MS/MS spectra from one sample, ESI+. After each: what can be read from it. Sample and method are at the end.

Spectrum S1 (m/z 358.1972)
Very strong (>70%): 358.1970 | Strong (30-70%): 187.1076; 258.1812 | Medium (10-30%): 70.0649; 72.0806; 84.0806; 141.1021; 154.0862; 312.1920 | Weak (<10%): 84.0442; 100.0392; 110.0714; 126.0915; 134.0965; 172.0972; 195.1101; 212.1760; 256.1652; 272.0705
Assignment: Ion formula C16H28N3O6+; adduct and structure open. Estimated probability 0.92. RT = 1.3 min.
Peak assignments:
- m/z 70.0649 C4H8N+
- m/z 72.0806 C4H10N+
- m/z 84.0442 C4H6NO+
- m/z 84.0806 C5H10N+
- m/z 100.0392 C4H6NO2+
- m/z 110.0714 C5H8N3+
- m/z 126.0915 C7H12NO+
- m/z 134.0965 C9H12N+
- m/z 141.1021 C7H13N2O+
- m/z 154.0862 C8H12NO2+
- m/z 172.0972 C8H14NO3+ loss of C8H14N2O3
- m/z 187.1076 C8H15N2O3+ loss of C8H13NO3
- m/z 212.1760 C11H22N3O+ loss of C5H6O5
- m/z 256.1652 C12H22N3O3+ loss of C4H6O3
- m/z 258.1812 C12H24N3O3+ loss of C4H4O3
- m/z 312.1920 C15H26N3O4+ loss of CH2O2
- m/z 358.1970 precursor

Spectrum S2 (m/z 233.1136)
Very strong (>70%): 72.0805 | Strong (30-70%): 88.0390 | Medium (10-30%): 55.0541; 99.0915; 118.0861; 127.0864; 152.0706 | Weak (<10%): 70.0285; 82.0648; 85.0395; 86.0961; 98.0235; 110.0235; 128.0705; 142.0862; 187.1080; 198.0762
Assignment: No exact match. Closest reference: aspartylleucine, CC(C)CC(NC(=O)C(N)CC(=O)O)C(=O)O ([M+H]+ 247.1288), shifted by -14.0157 (-CH2). (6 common, 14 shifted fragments) That gives C9H16N2O5 ([M+H]+). The scaffold is a hypothesis. RT = 1.3 min.
Peak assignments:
- m/z 55.0541 C4H7+ loss of C5H10N2O5
- m/z 70.0285 C3H4NO+ loss of C6H13NO4
- m/z 72.0805 C4H10N+ loss of C5H7NO5
- m/z 85.0395 C3H5N2O+ loss of C6H12O4
- m/z 86.0961 C5H12N+ loss of C4H5NO5
- m/z 88.0390 C3H6NO2+ loss of C6H11NO3
- m/z 98.0235 C4H4NO2+ loss of C5H13NO3
- m/z 99.0915 C5H11N2+ loss of C4H6O5
- m/z 110.0235 C5H4NO2+ loss of C4H13NO3
- m/z 118.0861 C5H12NO2+ loss of C4H5NO3
- m/z 127.0864 C6H11N2O+ loss of C3H6O4
- m/z 142.0862 C7H12NO2+ loss of C2H5NO3
- m/z 152.0706 C8H10NO2+ loss of CH7NO3
- m/z 187.1080 C8H15N2O3+ loss of CH2O2
- m/z 198.0762 C9H12NO4+ loss of H2O + NH3

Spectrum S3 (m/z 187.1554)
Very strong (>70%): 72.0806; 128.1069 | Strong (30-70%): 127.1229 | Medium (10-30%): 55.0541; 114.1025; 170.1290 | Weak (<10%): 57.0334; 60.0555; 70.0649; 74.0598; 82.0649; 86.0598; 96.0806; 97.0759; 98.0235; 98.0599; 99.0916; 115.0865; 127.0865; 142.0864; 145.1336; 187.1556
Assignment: C8H19N4O+; most likely C8H18N4O as [M+H]+. No structure assigned. Class: Carboxylic acids and derivatives. Estimated probability 0.94. RT = 1.3 min.
Ranked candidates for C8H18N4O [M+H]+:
- C3:0 Agmatine, CCC(=O)NCCCCNC(=N)N: 0.36
- CC(=O)CNCCCCNC(=N)N: 0.12
- CCC(=O)NC(=N)NCCCCN (in silico): 0.04
- none of these: 0.48
Peak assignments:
- m/z 55.0541 C4H7+ loss of C4H12N4O
- m/z 57.0334 C3H5O+ loss of C5H14N4
- m/z 70.0649 C4H8N+ loss of C4H11N3O
- m/z 72.0806 C4H10N+ loss of C4H9N3O
- m/z 74.0598 C3H8NO+ loss of C5H11N3
- m/z 82.0649 C5H8N+ loss of C3H11N3O
- m/z 86.0598 C4H8NO+ loss of C4H11N3
- m/z 97.0759 C5H9N2+ loss of C3H10N2O
- m/z 114.1025 C5H12N3+ loss of C3H7NO
- m/z 115.0865 C5H11N2O+ loss of C3H8N2
- m/z 127.1229 C7H15N2+ loss of CH4N2O
- m/z 128.1069 C7H14NO+ loss of CH5N3
- m/z 170.1290 C8H16N3O+ loss of NH3
- m/z 187.1556 precursor

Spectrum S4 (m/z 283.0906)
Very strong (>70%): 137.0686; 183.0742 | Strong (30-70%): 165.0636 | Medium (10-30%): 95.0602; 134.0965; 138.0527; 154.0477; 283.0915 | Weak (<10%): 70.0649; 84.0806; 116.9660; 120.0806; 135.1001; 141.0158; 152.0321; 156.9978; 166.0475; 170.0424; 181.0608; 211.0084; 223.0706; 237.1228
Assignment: C10H16N2NaO6+; most likely C10H16N2O6 as [M+Na]+. No structure assigned. Class: Carboxylic acids and derivatives. Another ion of the same compound would help confirm this. Estimated probability 0.93. RT = 1.2 min.
Peak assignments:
- m/z 70.0649 C4H8N+
- m/z 84.0806 C5H10N+ loss of C5H6NNaO6
- m/z 95.0602 C5H7N2+ loss of C5H9NaO6
- m/z 120.0806 C8H10N+ loss of C2H6NNaO6
- m/z 134.0965 C9H12N+ loss of CH4NNaO6
- m/z 137.0686 C5H10N2NaO+ loss of C5H6O5
- m/z 138.0527 C5H9NNaO2+ loss of C5H7NO4
- m/z 141.0158 C4H6NaO4+ loss of C6H10N2O2
- m/z 152.0321 C5H7NNaO3+ loss of C5H9NO3
- m/z 154.0477 C5H9NNaO3+ loss of C5H7NO3
- m/z 165.0636 C6H10N2NaO2+ loss of C4H6O4
- m/z 166.0475 C6H9NNaO3+ loss of C4H7NO3
- m/z 170.0424 C5H9NNaO4+ loss of C5H7NO2
- m/z 183.0742 C6H12N2NaO3+ loss of C4H4O3
- m/z 283.0915 precursor

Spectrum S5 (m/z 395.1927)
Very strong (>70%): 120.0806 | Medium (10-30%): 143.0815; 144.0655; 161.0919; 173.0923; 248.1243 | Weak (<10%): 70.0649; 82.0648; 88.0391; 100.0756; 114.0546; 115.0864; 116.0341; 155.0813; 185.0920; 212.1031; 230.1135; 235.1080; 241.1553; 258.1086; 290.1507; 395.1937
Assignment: C18H27N4O6+; most likely C18H26N4O6 as [M+H]+. No structure assigned. Class: Carboxylic acids and derivatives. Estimated probability 0.98. RT = 1.3 min.
Peak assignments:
- m/z 114.0546 C5H8NO2+
- m/z 120.0806 C8H10N+
- m/z 143.0815 C6H11N2O2+
- m/z 144.0655 C6H10NO3+
- m/z 161.0919 C6H13N2O3+
- m/z 173.0923 C7H13N2O3+
- m/z 235.1080 C12H15N2O3+ loss of C6H12N2O3
- m/z 248.1243 C9H18N3O5+ loss of C9H9NO
- m/z 258.1086 C10H16N3O5+ loss of C8H11NO
- m/z 395.1937 precursor

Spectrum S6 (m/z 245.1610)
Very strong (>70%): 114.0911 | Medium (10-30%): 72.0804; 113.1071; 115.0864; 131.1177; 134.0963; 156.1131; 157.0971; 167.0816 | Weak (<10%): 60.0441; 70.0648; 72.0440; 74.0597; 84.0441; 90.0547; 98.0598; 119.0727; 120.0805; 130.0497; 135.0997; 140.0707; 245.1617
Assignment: C10H21N4O3+; most likely C10H20N4O3 as [M+H]+. No structure assigned. Class: Carboxylic acids and derivatives. Estimated probability 0.93. RT = 1.3 min.
Peak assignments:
- m/z 70.0648 C4H8N+ loss of C6H13N3O3
- m/z 72.0440 C3H6NO+ loss of C7H15N3O2
- m/z 72.0804 C4H10N+ loss of C6H11N3O3
- m/z 84.0441 C4H6NO+ loss of C6H15N3O2
- m/z 98.0598 C5H8NO+ loss of C5H13N3O2
- m/z 113.1071 C6H13N2+ loss of C4H8N2O3
- m/z 114.0911 C6H12NO+ loss of C4H9N3O2
- m/z 115.0864 C5H11N2O+ loss of C5H10N2O2
- m/z 120.0805 C8H10N+ loss of C2H11N3O3
- m/z 131.1177 C6H15N2O+ loss of C4H6N2O2
- m/z 134.0963 C9H12N+ loss of CH9N3O3
- m/z 156.1131 C7H14N3O+ loss of C3H7NO2
- m/z 157.0971 C7H13N2O2+ loss of C3H8N2O
- m/z 167.0816 C8H11N2O2+ loss of C2H10N2O
- m/z 245.1617 precursor

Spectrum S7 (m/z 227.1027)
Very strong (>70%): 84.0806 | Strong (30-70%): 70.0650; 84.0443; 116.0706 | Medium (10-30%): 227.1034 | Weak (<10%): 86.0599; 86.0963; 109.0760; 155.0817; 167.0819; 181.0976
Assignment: C10H15N2O4+; most likely C10H14N2O4 as [M+H]+. No structure assigned. Estimated probability 0.74. RT = 1.1 min.
Peak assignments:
- m/z 70.0650 C4H8N+ loss of C6H7NO4
- m/z 84.0443 C4H6NO+ loss of C6H9NO3
- m/z 84.0806 C5H10N+ loss of C5H5NO4
- m/z 116.0706 C5H10NO2+ loss of C5H5NO2
- m/z 155.0817 C7H11N2O2+ loss of C3H4O2
- m/z 181.0976 C9H13N2O2+ loss of CH2O2
- m/z 227.1034 precursor

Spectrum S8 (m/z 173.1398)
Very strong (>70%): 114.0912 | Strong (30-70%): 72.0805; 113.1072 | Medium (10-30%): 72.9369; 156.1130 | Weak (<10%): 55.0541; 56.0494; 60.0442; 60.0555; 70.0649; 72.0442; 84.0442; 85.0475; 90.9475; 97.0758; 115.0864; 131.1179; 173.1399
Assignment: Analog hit: a known compound | CCCCC(=O)NCCCCN=C(N)N | [M+H]+ | delta -42.0470 | -C3H6. (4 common, 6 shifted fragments) That gives C7H16N4O ([M+H]+). The link is tentative. RT = 1.1 min.
Peak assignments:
- m/z 60.0442 C2H6NO+ loss of C5H11N3
- m/z 72.0442 C3H6NO+ loss of C4H11N3
- m/z 72.0805 C4H10N+ loss of C3H7N3O
- m/z 97.0758 C5H9N2+ loss of C2H8N2O
- m/z 113.1072 C6H13N2+ loss of CH4N2O
- m/z 114.0912 C6H12NO+ loss of CH5N3
- m/z 115.0864 C5H11N2O+ loss of C2H6N2
- m/z 131.1179 C6H15N2O+ loss of CH2N2
- m/z 156.1130 C7H14N3O+ loss of NH3
- m/z 173.1399 precursor

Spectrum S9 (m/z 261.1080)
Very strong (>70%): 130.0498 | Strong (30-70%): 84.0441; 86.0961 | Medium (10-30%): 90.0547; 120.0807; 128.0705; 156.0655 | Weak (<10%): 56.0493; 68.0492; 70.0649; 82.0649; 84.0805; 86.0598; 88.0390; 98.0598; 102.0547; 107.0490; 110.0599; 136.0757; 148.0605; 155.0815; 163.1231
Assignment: C10H17N2O6+; most likely C10H16N2O6 as [M+H]+. No structure assigned. Estimated probability 1.00. RT = 1.4 min.
Ranked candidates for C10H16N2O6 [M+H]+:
- CC(=O)NC(CCC(=O)NC(C)C(=O)O)C(=O)O (in silico): 0.18
- none of these: 0.82
Peak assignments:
- m/z 56.0493 C3H6N+
- m/z 70.0649 C4H8N+ loss of C6H9NO6
- m/z 82.0649 C5H8N+ loss of C5H9NO6
- m/z 84.0441 C4H6NO+ loss of C6H11NO5
- m/z 86.0598 C4H8NO+ loss of C6H9NO5
- m/z 86.0961 C5H12N+ loss of C5H5NO6
- m/z 90.0547 C3H8NO2+ loss of C7H9NO4
- m/z 102.0547 C4H8NO2+ loss of C6H9NO4
- m/z 110.0599 C6H8NO+ loss of C4H9NO5
- m/z 120.0807 C8H10N+ loss of C2H7NO6
- m/z 128.0705 C6H10NO2+ loss of C4H7NO4
- m/z 130.0498 C5H8NO3+ loss of C5H9NO3
- m/z 148.0605 C5H10NO4+ loss of C5H7NO2
- m/z 156.0655 C7H10NO3+ loss of C3H7NO3

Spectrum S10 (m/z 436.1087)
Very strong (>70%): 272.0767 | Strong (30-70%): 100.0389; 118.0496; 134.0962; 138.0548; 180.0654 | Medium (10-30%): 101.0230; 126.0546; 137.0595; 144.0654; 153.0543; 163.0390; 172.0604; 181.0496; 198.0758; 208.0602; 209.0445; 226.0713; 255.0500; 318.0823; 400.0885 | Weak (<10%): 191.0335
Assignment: Precursor ion composition C16H22NO13+; no structure assigned. RT = 1.2 min.
Peak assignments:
- m/z 101.0230 C4H5O3+
- m/z 137.0595 C8H9O2+
- m/z 153.0543 C8H9O3+
- m/z 163.0390 C9H7O3+
- m/z 172.0604 C7H10NO4+
- m/z 180.0654 C9H10NO3+
- m/z 181.0496 C9H9O4+
- m/z 191.0335 C10H7O4+
- m/z 198.0758 C9H12NO4+
- m/z 208.0602 C10H10NO4+
- m/z 209.0445 C10H9O5+
- m/z 226.0713 C10H12NO5+
- m/z 255.0500 C11H11O7+ loss of C5H11NO6
- m/z 272.0767 C11H14NO7+ loss of C5H8O6
- m/z 318.0823 C12H16NO9+ loss of C4H6O4
- m/z 400.0885 C16H18NO11+ loss of 2 H2O

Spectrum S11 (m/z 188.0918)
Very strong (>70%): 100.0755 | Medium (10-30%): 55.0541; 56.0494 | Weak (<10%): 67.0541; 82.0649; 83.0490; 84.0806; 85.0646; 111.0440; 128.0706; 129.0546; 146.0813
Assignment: Ion formula C8H14NO4+; adduct and structure open. Class: Carboxylic acids and derivatives. Estimated probability 1.00. RT = 1.3 min.
Peak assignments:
- m/z 55.0541 C4H7+ loss of C4H7NO4
- m/z 56.0494 C3H6N+ loss of C5H8O4
- m/z 67.0541 C5H7+ loss of C3H7NO4
- m/z 82.0649 C5H8N+ loss of C3H6O4
- m/z 83.0490 C5H7O+ loss of C3H7NO3
- m/z 84.0806 C5H10N+ loss of C3H4O4
- m/z 100.0755 C5H10NO+ loss of C3H4O3
- m/z 128.0706 C6H10NO2+ loss of C2H4O2

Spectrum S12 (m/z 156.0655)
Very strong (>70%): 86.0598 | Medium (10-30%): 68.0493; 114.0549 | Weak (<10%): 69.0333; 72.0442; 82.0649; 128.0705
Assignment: Level 3: related to the [M+H-H2O]+ ion of 5-aminolevulinic acid, NCC(=O)CCC(=O)O, with +C2H2O (+42.0106 Da). (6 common, 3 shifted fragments) That gives C7H10NO3+. Reads as an acetyl group added. The scaffold is a hypothesis. RT = 1.3 min.
Peak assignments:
- m/z 68.0493 C4H6N+ loss of C3H4O3
- m/z 69.0333 C4H5O+ loss of C3H5NO2
- m/z 72.0442 C3H6NO+ loss of C4H4O2
- m/z 86.0598 C4H8NO+ loss of C3H2O2
- m/z 114.0549 C5H8NO2+ loss of C2H2O
- m/z 128.0705 C6H10NO2+ loss of CO

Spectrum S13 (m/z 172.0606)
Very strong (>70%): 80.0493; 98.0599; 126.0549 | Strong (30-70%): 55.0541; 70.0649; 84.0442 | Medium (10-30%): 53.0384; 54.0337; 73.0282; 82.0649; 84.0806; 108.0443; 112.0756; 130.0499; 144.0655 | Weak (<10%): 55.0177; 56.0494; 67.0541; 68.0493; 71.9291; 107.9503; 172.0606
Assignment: Ion formula C7H10NO4+; adduct and structure open. Estimated probability 1.00. RT = 1.2 min.
Peak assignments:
- m/z 53.0384 C4H5+ loss of C3H5NO4
- m/z 54.0337 C3H4N+ loss of C4H6O4
- m/z 55.0177 C3H3O+ loss of C4H7NO3
- m/z 55.0541 C4H7+ loss of C3H3NO4
- m/z 56.0494 C3H6N+ loss of C4H4O4
- m/z 67.0541 C5H7+ loss of C2H3NO4
- m/z 68.0493 C4H6N+ loss of C3H4O4
- m/z 70.0649 C4H8N+ loss of C3H2O4
- m/z 73.0282 C3H5O2+ loss of C4H5NO2
- m/z 80.0493 C5H6N+ loss of C2H4O4
- m/z 82.0649 C5H8N+ loss of C2H2O4
- m/z 84.0442 C4H6NO+ loss of C3H4O3
- m/z 84.0806 C5H10N+ loss of C2O4
- m/z 98.0599 C5H8NO+ loss of C2H2O3
- m/z 108.0443 C6H6NO+ loss of CH2O2 + H2O
- m/z 126.0549 C6H8NO2+ loss of CH2O2
- m/z 130.0499 C5H8NO3+ loss of C2H2O
- m/z 144.0655 C6H10NO3+ loss of CO
- m/z 172.0606 precursor

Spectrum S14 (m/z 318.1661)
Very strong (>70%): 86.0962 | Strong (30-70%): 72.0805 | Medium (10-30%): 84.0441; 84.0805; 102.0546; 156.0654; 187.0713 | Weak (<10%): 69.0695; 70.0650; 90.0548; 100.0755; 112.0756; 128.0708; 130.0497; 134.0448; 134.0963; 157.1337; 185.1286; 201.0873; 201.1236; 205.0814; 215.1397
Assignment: C13H24N3O6+; most likely C13H23N3O6 as [M+H]+. No structure assigned. Estimated probability 0.95. RT = 1.4 min.
Peak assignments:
- m/z 69.0695 C5H9+
- m/z 72.0805 C4H10N+
- m/z 84.0441 C4H6NO+
- m/z 84.0805 C5H10N+
- m/z 86.0962 C5H12N+
- m/z 90.0548 C3H8NO2+
- m/z 100.0755 C5H10NO+
- m/z 102.0546 C4H8NO2+
- m/z 112.0756 C6H10NO+
- m/z 130.0497 C5H8NO3+ loss of C8H16N2O3
- m/z 134.0448 C4H8NO4+ loss of C9H16N2O2
- m/z 134.0963 C9H12N+ loss of C4H12N2O6
- m/z 156.0654 C7H10NO3+ loss of C6H14N2O3
- m/z 157.1337 C8H17N2O+ loss of C5H7NO5
- m/z 187.0713 C7H11N2O4+ loss of C6H13NO2
- m/z 201.0873 C8H13N2O4+ loss of C5H11NO2
- m/z 201.1236 C9H17N2O3+ loss of C4H7NO3
- m/z 205.0814 C7H13N2O5+ loss of C6H11NO
- m/z 215.1397 C10H19N2O3+ loss of C3H5NO3

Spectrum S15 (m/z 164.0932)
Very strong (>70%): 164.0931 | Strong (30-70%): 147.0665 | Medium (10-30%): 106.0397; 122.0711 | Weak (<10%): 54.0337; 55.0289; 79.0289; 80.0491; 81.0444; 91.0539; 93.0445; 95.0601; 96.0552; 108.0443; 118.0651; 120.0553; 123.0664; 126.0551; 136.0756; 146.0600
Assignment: C7H10N5+; most likely C7H9N5 as [M+H]+. No structure assigned. Estimated probability 0.99. RT = 1.2 min.
Peak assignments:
- m/z 79.0289 C4H3N2+ loss of C3H7N3
- m/z 81.0444 C4H5N2+ loss of C3H5N3
- m/z 106.0397 C5H4N3+ loss of C2H6N2
- m/z 120.0553 C6H6N3+ loss of CH4N2
- m/z 122.0711 C6H8N3+ loss of CH2N2
- m/z 123.0664 C5H7N4+ loss of C2H3N
- m/z 147.0665 C7H7N4+ loss of NH3
- m/z 164.0931 precursor

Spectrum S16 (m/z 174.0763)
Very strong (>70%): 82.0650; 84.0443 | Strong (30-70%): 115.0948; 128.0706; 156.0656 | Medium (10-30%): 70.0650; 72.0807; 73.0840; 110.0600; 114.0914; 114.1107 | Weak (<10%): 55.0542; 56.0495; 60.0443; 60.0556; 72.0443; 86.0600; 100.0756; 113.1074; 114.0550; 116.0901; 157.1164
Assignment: Ion formula C7H12NO4+; adduct and structure open. Estimated probability 1.00. RT = 1.1 min.
Ranked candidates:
- 2-(ethenylamino)pentanedioic acid, C=CNC(CCC(=O)O)C(=O)O as [M+H]+: 0.06
- 2-(1-hydroxyethylamino)pentanedioic acid, CC(O)NC(CCC(=O)O)C(=O)O as [M+H-H2O]+: 0.04
- none of these: 0.90
Peak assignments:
- m/z 55.0542 C4H7+ loss of C3H5NO4
- m/z 56.0495 C3H6N+ loss of C4H6O4
- m/z 60.0443 C2H6NO+ loss of C5H6O3
- m/z 70.0650 C4H8N+ loss of C3H4O4
- m/z 72.0807 C4H10N+ loss of C3H2O4
- m/z 82.0650 C5H8N+ loss of C2H4O4
- m/z 84.0443 C4H6NO+ loss of C3H6O3
- m/z 110.0600 C6H8NO+ loss of CH2O2 + H2O
- m/z 114.0550 C5H8NO2+ loss of C2H4O2
- m/z 128.0706 C6H10NO2+ loss of CH2O2
- m/z 156.0656 C7H10NO3+ loss of H2O

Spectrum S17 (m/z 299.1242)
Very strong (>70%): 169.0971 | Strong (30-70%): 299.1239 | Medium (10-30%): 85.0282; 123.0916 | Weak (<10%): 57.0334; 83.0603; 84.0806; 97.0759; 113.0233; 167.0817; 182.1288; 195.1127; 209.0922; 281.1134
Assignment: Ion formula C13H19N2O6+; adduct and structure open. Class: Carboxylic acids and derivatives. Estimated probability 1.00. RT = 1.2 min.
Peak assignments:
- m/z 85.0282 C4H5O2+
- m/z 97.0759 C5H9N2+
- m/z 123.0916 C7H11N2+ loss of C6H8O6
- m/z 169.0971 C8H13N2O2+ loss of C5H6O4
- m/z 299.1239 precursor

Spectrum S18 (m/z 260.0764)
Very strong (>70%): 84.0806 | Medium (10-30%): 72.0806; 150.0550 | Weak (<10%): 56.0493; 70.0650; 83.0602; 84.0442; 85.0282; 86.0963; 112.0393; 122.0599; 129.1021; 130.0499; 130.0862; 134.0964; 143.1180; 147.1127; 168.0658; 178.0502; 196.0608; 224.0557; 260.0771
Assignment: Tentative composition C10H14NO7+. Class: Carboxylic acids and derivatives. Estimated probability 0.81. RT = 1.3 min.
Ranked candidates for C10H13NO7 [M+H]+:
- O=C(O)CCC(C(=O)O)n1c(O)cc(CO)c1O (in silico): 0.06
- 2-(4-carboxy-2-oxopyrrolidin-1-yl)pentanedioic acid, O=C(O)CCC(C(=O)O)N1CC(C(=O)O)CC1=O: 0.04
- O=C(O)CCC(C(=O)O)N1C(=O)CCC1C(=O)O (in silico): 0.03
- none of these: 0.87
Peak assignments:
- m/z 72.0806 C4H10N+ loss of C6H4O7
- m/z 84.0442 C4H6NO+ loss of C6H8O6
- m/z 84.0806 C5H10N+ loss of C5H4O7
- m/z 85.0282 C4H5O2+ loss of C6H9NO5
- m/z 122.0599 C7H8NO+ loss of C3H6O6
- m/z 130.0499 C5H8NO3+ loss of C5H6O4
- m/z 130.0862 C6H12NO2+ loss of C4H2O5
- m/z 150.0550 C8H8NO2+ loss of C2H6O5
- m/z 178.0502 C9H8NO3+ loss of CH6O4
- m/z 260.0771 precursor

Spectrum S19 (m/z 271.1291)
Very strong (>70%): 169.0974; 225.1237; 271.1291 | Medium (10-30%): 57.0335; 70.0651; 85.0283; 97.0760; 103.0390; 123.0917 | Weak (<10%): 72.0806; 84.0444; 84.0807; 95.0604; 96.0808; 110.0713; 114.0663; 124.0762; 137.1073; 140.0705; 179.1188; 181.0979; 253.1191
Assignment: Tentative composition C12H19N2O5+. Class: Carboxylic acids and derivatives. Estimated probability 0.89. RT = 1.2 min.
Peak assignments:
- m/z 57.0335 C3H5O+
- m/z 70.0651 C4H8N+
- m/z 84.0444 C4H6NO+ loss of C8H13NO4
- m/z 84.0807 C5H10N+ loss of C7H9NO5
- m/z 85.0283 C4H5O2+ loss of C8H14N2O3
- m/z 95.0604 C5H7N2+ loss of C7H12O5
- m/z 96.0808 C6H10N+ loss of C6H9NO5
- m/z 97.0760 C5H9N2+ loss of C7H10O5
- m/z 103.0390 C4H7O3+ loss of C8H12N2O2
- m/z 123.0917 C7H11N2+ loss of C5H8O5
- m/z 137.1073 C8H13N2+ loss of C4H6O5
- m/z 169.0974 C8H13N2O2+ loss of C4H6O3
- m/z 225.1237 C11H17N2O3+ loss of CH2O2
- m/z 271.1291 precursor

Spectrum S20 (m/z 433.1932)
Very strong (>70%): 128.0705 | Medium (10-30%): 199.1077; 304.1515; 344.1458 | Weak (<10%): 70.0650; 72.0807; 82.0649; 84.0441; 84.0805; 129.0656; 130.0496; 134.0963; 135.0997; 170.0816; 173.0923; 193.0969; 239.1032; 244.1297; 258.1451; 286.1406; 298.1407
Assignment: Ion formula C17H29N4O9+; adduct and structure open. Another ion of the same compound would help confirm this. Estimated probability 0.97. RT = 1.3 min.
Peak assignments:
- m/z 128.0705 C6H10NO2+
- m/z 170.0816 C8H12NO3+
- m/z 173.0923 C7H13N2O3+
- m/z 199.1077 C9H15N2O3+
- m/z 239.1032 C11H15N2O4+ loss of C6H14N2O5
- m/z 244.1297 C10H18N3O4+ loss of C7H11NO5
- m/z 344.1458 C14H22N3O7+ loss of C3H7NO2

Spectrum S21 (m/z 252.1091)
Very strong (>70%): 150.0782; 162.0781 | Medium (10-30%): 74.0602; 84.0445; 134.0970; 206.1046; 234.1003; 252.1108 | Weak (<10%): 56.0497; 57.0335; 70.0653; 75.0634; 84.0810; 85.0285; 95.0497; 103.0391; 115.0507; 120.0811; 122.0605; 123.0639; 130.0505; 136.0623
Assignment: C10H14N5O3+; most likely C10H13N5O3 as [M+H]+. No structure assigned. Estimated probability 0.75. RT = 1.3 min.
Peak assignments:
- m/z 56.0497 C3H6N+ loss of C7H8N4O3
- m/z 57.0335 C3H5O+ loss of C7H9N5O2
- m/z 70.0653 C4H8N+ loss of C6H6N4O3
- m/z 74.0602 C3H8NO+ loss of C7H6N4O2
- m/z 84.0445 C4H6NO+ loss of C6H8N4O2
- m/z 84.0810 C5H10N+ loss of C5H4N4O3
- m/z 85.0285 C4H5O2+ loss of C6H9N5O
- m/z 103.0391 C4H7O3+ loss of C6H7N5
- m/z 115.0507 C4H7N2O2+ loss of C6H7N3O
- m/z 120.0811 C8H10N+ loss of C2H4N4O3
- m/z 122.0605 C7H8NO+ loss of C3H6N4O2
- m/z 130.0505 C5H8NO3+ loss of C5H6N4
- m/z 136.0623 C5H6N5+ loss of C5H8O3
- m/z 162.0781 C7H8N5+ loss of C3H6O3
- m/z 252.1108 precursor

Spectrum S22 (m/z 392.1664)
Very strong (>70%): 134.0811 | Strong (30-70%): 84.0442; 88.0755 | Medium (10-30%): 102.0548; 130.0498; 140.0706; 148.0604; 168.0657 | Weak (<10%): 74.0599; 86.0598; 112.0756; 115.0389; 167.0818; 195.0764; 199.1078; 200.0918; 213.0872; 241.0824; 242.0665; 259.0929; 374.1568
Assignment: C15H26N3O9+; most likely C15H25N3O9 as [M+H]+. No structure assigned. Class: Carboxylic acids and derivatives. Estimated probability 1.00. RT = 1.3 min.
Peak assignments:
- m/z 84.0442 C4H6NO+
- m/z 86.0598 C4H8NO+
- m/z 88.0755 C4H10NO+
- m/z 102.0548 C4H8NO2+
- m/z 115.0389 C5H7O3+
- m/z 130.0498 C5H8NO3+
- m/z 134.0811 C5H12NO3+
- m/z 140.0706 C7H10NO2+
- m/z 148.0604 C5H10NO4+
- m/z 168.0657 C8H10NO3+
- m/z 199.1078 C9H15N2O3+ loss of C6H11NO6
- m/z 200.0918 C9H14NO4+ loss of C6H12N2O5
- m/z 241.0824 C10H13N2O5+ loss of C5H13NO4
- m/z 259.0929 C10H15N2O6+ loss of C5H11NO3
- m/z 374.1568 C15H24N3O8+ loss of H2O

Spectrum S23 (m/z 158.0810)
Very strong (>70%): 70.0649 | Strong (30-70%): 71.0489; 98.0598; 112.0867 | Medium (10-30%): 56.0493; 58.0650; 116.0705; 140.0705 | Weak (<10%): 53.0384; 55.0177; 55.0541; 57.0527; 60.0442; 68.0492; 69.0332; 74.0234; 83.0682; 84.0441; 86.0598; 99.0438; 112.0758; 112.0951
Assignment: Ion formula C7H12NO3+; adduct and structure open. Estimated probability 0.99. RT = 1.1 min.
Peak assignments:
- m/z 53.0384 C4H5+ loss of C3H7NO3
- m/z 55.0177 C3H3O+ loss of C4H9NO2
- m/z 55.0541 C4H7+ loss of C3H5NO3
- m/z 56.0493 C3H6N+ loss of C4H6O3
- m/z 58.0650 C3H8N+ loss of C4H4O3
- m/z 68.0492 C4H6N+ loss of C3H6O3
- m/z 69.0332 C4H5O+ loss of C3H7NO2
- m/z 70.0649 C4H8N+ loss of C3H4O3
- m/z 71.0489 C4H7O+ loss of C3H5NO2
- m/z 74.0234 C2H4NO2+ loss of C5H8O
- m/z 84.0441 C4H6NO+ loss of C3H6O2
- m/z 86.0598 C4H8NO+ loss of C3H4O2
- m/z 98.0598 C5H8NO+ loss of C2H4O2
- m/z 99.0438 C5H7O2+ loss of C2H5NO
- m/z 112.0758 C6H10NO+ loss of CH2O2
- m/z 116.0705 C5H10NO2+ loss of C2H2O
- m/z 140.0705 C7H10NO2+ loss of H2O

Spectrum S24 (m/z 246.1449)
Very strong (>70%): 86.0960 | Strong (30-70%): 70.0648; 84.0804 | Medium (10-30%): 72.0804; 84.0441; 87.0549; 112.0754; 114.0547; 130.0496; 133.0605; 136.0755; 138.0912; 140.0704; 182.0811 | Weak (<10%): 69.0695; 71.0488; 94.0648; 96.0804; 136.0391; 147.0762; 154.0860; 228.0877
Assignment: C10H20N3O4+; most likely C10H19N3O4 as [M+H]+. No structure assigned. Class: Carboxylic acids and derivatives. Estimated probability 0.95. RT = 1.1 min.
Peak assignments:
- m/z 69.0695 C5H9+ loss of C5H11N3O4
- m/z 70.0648 C4H8N+ loss of C6H12N2O4
- m/z 71.0488 C4H7O+ loss of C6H13N3O3
- m/z 72.0804 C4H10N+ loss of C6H10N2O4
- m/z 84.0441 C4H6NO+ loss of C6H14N2O3
- m/z 84.0804 C5H10N+ loss of C5H10N2O4
- m/z 86.0960 C5H12N+ loss of C5H8N2O4
- m/z 87.0549 C3H7N2O+ loss of C7H13NO3
- m/z 94.0648 C6H8N+ loss of C4H12N2O4
- m/z 96.0804 C6H10N+ loss of C4H10N2O4
- m/z 112.0754 C6H10NO+ loss of C4H10N2O3
- m/z 114.0547 C5H8NO2+ loss of C5H12N2O2
- m/z 130.0496 C5H8NO3+ loss of C5H12N2O
- m/z 133.0605 C4H9N2O3+ loss of C6H11NO
- m/z 136.0391 C7H6NO2+ loss of C3H14N2O2
- m/z 136.0755 C8H10NO+ loss of C2H10N2O3
- m/z 138.0912 C8H12NO+ loss of C2H8N2O3
- m/z 140.0704 C7H10NO2+ loss of C3H10N2O2
- m/z 147.0762 C5H11N2O3+ loss of C5H9NO
- m/z 154.0860 C8H12NO2+ loss of C2H8N2O2
- m/z 182.0811 C9H12NO3+ loss of CH8N2O

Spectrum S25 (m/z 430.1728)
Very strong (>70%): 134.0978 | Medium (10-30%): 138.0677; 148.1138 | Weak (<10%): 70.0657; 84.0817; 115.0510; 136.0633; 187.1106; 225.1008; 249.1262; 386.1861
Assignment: No annotation. RT = 1.2 min

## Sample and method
Sample origin: Amycolatopsis japonicum
Acquired on: Orbitrap ID-X
Preparation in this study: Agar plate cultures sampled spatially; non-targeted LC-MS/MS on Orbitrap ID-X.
Sample metadata: setting: agar plate; genotype: EDDS gene deletion mutant
Project: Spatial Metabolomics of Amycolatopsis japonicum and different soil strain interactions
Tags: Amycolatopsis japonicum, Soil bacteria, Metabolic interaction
